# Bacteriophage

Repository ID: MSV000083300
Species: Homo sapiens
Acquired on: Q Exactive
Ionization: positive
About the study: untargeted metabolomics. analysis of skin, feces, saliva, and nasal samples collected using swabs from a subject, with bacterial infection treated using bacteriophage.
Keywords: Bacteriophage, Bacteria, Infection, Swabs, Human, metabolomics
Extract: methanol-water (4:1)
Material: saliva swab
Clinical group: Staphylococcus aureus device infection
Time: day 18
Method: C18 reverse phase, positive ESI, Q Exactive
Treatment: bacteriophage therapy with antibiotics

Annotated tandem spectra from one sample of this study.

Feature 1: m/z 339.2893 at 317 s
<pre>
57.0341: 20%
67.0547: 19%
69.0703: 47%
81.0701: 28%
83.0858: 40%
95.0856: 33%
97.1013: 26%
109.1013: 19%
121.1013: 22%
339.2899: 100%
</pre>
Composition C21H39O3+; not identified further. (p = 1.00).
Peaks: 339.2899 C21H39O3+ (precursor); 121.1013 C9H13+; 109.1013 C8H13+; 97.1013 C7H13+; 95.0856 C7H11+; 83.0858 C6H11+; 81.0701 C6H9+; 69.0703 C5H9+; 67.0547 C5H7+; 57.0341 C3H5O+

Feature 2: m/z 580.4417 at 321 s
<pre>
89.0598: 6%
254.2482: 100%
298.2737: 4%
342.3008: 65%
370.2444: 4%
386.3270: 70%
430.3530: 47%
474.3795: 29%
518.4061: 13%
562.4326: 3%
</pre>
Ion formula probably C30H62NO9+. This ion alone may not settle the call. (p = 0.62).
Peaks: 518.4061 C28H56NO7+ (loss of C2H6O2); 474.3795 C26H52NO6+; 430.3530 C24H48NO5+; 386.3270 C22H44NO4+; 370.2444 C16H36NO8+; 342.3008 C20H40NO3+; 254.2482 C16H32NO+; 89.0598 C4H9O2+

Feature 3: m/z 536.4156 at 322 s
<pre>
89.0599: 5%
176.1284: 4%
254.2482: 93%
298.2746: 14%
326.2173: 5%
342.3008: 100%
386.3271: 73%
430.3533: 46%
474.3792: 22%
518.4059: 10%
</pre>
C28H58NO8+ fits the precursor and fragments; [M+H]+ of C28H57NO8. Structure not assigned.
Peaks: 518.4059 C28H56NO7+ (loss of H2O); 474.3792 C26H52NO6+ (loss of C2H6O2); 430.3533 C24H48NO5+; 386.3271 C22H44NO4+; 342.3008 C20H40NO3+; 326.2173 C14H32NO7+; 298.2746 C18H36NO2+; 254.2482 C16H32NO+
